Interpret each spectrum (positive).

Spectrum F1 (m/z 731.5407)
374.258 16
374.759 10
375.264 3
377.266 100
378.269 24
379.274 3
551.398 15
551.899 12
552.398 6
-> Ion formula C42H76NaO8+; adduct and structure open. Retention 551 s.
Annotated peaks: 551.398: C32H55O7+ | 377.266: C21H38NaO4+

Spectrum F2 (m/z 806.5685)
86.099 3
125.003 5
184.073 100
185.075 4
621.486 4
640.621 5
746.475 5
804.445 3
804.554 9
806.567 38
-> Fragments are those of a phosphatidylcholine. Mass fits PC 38:6, C46H80NO8P, as [M+H]+. Retention 559 s.
Annotated peaks: 806.567: precursor | 184.073: C5H15NO4P+

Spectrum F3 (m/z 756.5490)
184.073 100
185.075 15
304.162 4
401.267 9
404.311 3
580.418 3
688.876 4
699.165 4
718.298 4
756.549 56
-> [M+H]+ of PC 34:3, C42H78NO8P (rule-based lipid annotation). Retention 559 s.
Annotated peaks: 756.549: precursor | 401.267: C18H42O7P+ | 184.073: C5H15NO4P+

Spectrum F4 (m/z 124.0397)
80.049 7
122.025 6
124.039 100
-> C6H6NO2+; most likely C6H5NO2 as [M+H]+. No structure assigned. Retention 568 s.
Annotated peaks: 124.039: precursor | 80.049: C5H6N+ (loss of CO2)
Candidates for C6H5NO2 [M+H]+, with the chance of each: nicotinic acid, O=C(O)c1cccnc1 11% | Isonicotinic acid, O=C(O)c1ccncc1 4% | none of these 85%

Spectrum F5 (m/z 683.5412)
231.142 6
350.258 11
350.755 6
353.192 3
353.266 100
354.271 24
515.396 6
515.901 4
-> Ion formula C38H76NaO8+; adduct and structure open. Retention 570 s.
Annotated peaks: 515.396: C29H55O7+ | 353.266: C19H38NaO4+

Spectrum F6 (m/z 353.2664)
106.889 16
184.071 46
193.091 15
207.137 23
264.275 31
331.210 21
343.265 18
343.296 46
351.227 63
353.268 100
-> Unassigned. Retention 582 s.

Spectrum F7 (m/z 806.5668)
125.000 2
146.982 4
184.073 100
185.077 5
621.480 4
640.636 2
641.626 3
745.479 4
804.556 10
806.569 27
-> C46H81NO8P+; most likely C46H80NO8P as [M+H]+. No structure assigned. Class: Glycerophospholipids. Retention 588 s.
Annotated peaks: 806.569: precursor | 184.073: C5H15NO4P+

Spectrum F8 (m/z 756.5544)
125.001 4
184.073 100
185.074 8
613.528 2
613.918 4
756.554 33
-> Fragments are those of a phosphatidylcholine. Mass fits PC 34:3, C42H78NO8P, as [M+H]+. Retention 604 s.
Annotated peaks: 756.554: precursor | 184.073: C5H15NO4P+ | 125.001: C2H6O4P+

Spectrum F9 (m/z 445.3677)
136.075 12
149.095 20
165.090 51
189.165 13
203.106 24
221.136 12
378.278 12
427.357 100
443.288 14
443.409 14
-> Ion formula C29H49O3+; adduct and structure open. Retention 609 s.
Annotated peaks: 427.357: C29H47O2+ (loss of H2O) | 203.106: C13H15O2+ | 189.165: C14H21+ | 165.090: C10H13O2+

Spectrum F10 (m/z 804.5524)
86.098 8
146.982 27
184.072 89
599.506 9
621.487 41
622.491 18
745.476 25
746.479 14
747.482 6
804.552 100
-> Ion formula C44H80NNaO8P+; adduct and structure open. Class: Glycerophospholipids. Retention 618 s.
Annotated peaks: 804.552: precursor | 746.479: C40H70NNaO8P+ (loss of C4H10) | 745.476: C41H71NaO8P+ (loss of C3H9N) | 184.072: C9H12O4+• | 146.982: C2H5NaO4P+

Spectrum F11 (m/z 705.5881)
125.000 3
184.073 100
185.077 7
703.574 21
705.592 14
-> SM 34:0;O2, C39H81N2O6P, [M+H]+; sphingomyelin by its class-specific fragments. Retention 639 s.
Annotated peaks: 705.592: precursor | 184.073: C5H15NO4P+

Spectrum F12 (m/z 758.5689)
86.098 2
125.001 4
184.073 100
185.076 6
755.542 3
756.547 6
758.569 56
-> [M+H]+ of PC 34:2, C42H80NO8P (rule-based lipid annotation). Retention 653 s.
Annotated peaks: 758.569: precursor | 184.073: C5H15NO4P+

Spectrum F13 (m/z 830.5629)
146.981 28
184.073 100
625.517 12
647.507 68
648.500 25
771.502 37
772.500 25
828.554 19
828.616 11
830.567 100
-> Ion formula C46H82NNaO8P+; adduct and structure open. Class: Glycerophospholipids. Retention 657 s.
Annotated peaks: 830.567: precursor | 772.500: C43H74NaO8P+• | 647.507: C43H67O4+

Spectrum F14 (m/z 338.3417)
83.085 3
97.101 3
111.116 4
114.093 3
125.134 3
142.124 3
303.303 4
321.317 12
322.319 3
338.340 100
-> C22H44NO+; most likely C22H43NO as [M+H]+. No structure assigned. Class: Fatty Acyls. Retention 692 s.
Annotated peaks: 338.340: precursor | 321.317: C22H41O+ (loss of NH3) | 142.124: C8H16NO+ | 111.116: C8H15+ | 97.101: C7H13+ | 83.085: C6H11+

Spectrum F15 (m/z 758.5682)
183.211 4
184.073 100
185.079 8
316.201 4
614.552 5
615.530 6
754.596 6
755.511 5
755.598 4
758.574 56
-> PC 34:2, C42H80NO8P, [M+H]+; phosphatidylcholine by its class-specific fragments. Retention 790 s.
Annotated peaks: 758.574: precursor | 614.552: C40H72NO3+ | 184.073: C5H15NO4P+ | 183.211: C13H27+

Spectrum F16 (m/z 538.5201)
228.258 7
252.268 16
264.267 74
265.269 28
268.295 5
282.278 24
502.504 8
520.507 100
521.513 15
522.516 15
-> ceramide; Cer 18:1;O2/16:0; C34H67NO3; [M+H]+. Retention 830 s.
Annotated peaks: 520.507: C34H66NO2+ (loss of H2O) | 282.278: C18H36NO+ | 252.268: C17H34N+

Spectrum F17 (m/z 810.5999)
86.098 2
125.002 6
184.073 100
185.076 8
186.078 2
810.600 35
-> Lipid: PC 38:4 (C46H84NO8P, [M+H]+). Only the total of carbons and double bonds is known. Retention 880 s.
Annotated peaks: 810.600: precursor | 184.073: C5H15NO4P+

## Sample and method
Sample origin: Mus musculus
Instrument: maXis
Preparation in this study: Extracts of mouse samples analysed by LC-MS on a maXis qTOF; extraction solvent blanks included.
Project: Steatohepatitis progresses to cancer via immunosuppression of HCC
